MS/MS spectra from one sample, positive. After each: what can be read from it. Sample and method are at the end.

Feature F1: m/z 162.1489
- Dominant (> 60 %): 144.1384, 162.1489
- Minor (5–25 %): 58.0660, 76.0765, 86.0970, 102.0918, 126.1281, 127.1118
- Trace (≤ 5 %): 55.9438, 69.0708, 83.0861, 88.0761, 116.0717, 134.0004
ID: Assigned ions: 144.1384 C8H18NO+, 127.1118 C8H15O+, 126.1281 C8H16N+, 86.0970 C5H12N+. Composition C8H20NO2+; not identified further. (p = 0.99). Eluted at 22.5 min.

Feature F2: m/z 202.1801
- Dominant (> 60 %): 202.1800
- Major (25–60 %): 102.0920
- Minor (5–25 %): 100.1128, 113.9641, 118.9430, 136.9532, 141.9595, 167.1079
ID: Composition C11H24NO2+; not identified further. (p = 0.99). Eluted at 22.4 min.
Chance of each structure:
Cyclohexyl isovalerate, CC(C)CC(=O)OC1CCCCC1 as [M+NH4]+: 0.18
4-Hydroxy-1-(2-hydroxyethyl)-2,2,6,6-tetramethylpiperidine, CC1(C)CC(O)CC(C)(C)N1CCO as [M+H]+: 0.04
2-Hexenyl 2-methylbutyrate, CCCC=CCOC(=O)C(C)CC as [M+NH4]+: 0.03
something else: 0.75

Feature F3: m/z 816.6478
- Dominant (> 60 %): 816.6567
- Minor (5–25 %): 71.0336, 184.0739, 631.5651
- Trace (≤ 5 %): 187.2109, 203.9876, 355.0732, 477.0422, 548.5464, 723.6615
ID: Level 3: PC 38:1 | C46H90NO8P | [M+H]+. Eluted at 22.5 min.

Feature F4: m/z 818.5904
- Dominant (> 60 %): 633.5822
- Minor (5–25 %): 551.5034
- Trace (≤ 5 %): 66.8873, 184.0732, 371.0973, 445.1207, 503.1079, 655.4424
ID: phosphatidylserine; PS 38:1; C44H84NO10P; [M+H]+. Only the total of carbons and double bonds is known. Eluted at 22.4 min.

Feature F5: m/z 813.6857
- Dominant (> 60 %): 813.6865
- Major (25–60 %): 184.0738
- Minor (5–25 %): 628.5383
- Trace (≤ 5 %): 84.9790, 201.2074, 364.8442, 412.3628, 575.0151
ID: Level 3: SM 42:2;O2 | C47H93N2O6P | [M+H]+. Eluted at 22.7 min.

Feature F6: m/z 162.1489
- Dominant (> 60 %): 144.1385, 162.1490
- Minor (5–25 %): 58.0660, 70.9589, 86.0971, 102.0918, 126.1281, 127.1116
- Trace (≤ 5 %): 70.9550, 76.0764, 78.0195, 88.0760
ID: Composition C8H20NO2+; not identified further. (p = 0.99). Eluted at 22.7 min.

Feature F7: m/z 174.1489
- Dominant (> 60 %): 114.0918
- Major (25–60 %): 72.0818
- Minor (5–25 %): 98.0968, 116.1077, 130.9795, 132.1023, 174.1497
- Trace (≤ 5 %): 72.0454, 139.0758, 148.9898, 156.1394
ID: Likely formula C9H19NO2 ([M+H]+, ion C9H20NO2+). (p = 0.98). Eluted at 22.6 min.
Chance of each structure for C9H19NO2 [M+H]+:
CC(=O)CC(C)NC(C)(C)CO (in silico): 0.14
something else: 0.86

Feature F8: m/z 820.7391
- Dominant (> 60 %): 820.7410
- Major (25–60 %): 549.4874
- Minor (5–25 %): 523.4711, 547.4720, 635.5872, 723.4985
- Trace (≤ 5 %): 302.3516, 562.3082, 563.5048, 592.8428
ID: Fragments: 563.5048 C36H67O4+, 549.4874 C35H65O4+, 547.4720 C35H63O4+, 523.4711 C33H63O4+. Composition C51H98NO6+; not identified further. Class: Glycerolipids. (p = 0.97). Eluted at 22.7 min.

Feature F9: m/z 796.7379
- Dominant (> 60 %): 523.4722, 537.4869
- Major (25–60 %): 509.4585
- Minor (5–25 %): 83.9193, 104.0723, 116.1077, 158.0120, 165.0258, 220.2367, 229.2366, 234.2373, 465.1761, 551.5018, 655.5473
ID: Composition C49H98NO6+; not identified further. Class: Glycerolipids. (p = 1.00). Eluted at 22.7 min.

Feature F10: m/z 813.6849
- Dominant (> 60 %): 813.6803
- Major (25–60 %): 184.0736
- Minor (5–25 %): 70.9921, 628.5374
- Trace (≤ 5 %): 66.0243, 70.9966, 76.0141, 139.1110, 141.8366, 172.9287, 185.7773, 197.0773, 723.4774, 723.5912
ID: Peaks explained: 184.0736 C5H15NO4P+, 139.1110 C9H15O+. Fragments are those of a sphingomyelin. Mass fits SM 42:2;O2, C47H93N2O6P, as [M+H]+. Sum composition; the individual chains are not resolved. Eluted at 22.5 min.

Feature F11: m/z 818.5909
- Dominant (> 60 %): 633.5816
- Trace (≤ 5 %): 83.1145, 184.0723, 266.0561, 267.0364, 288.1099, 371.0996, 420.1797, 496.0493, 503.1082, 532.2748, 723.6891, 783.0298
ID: [M+H]+ of PS 38:1, C44H84NO10P (rule-based lipid annotation). Eluted at 22.7 min.

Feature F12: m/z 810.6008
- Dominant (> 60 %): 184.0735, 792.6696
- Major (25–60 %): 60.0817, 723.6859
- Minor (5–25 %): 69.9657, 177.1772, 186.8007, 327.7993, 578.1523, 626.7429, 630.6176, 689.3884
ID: Fragment formulas: 630.6176 C42H80NO2+, 184.0735 C5H15NO4P+, 60.0817 C3H10N+. phosphatidylcholine; PC 38:4; C46H84NO8P; [M+H]+. Eluted at 22.5 min.

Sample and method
Organism or sample type: Mus musculus
Instrument: Q Exactive
Material: whole brain
Genotype: wild type
Extract: chloroform lipid extract, 3x diluted
Dataset: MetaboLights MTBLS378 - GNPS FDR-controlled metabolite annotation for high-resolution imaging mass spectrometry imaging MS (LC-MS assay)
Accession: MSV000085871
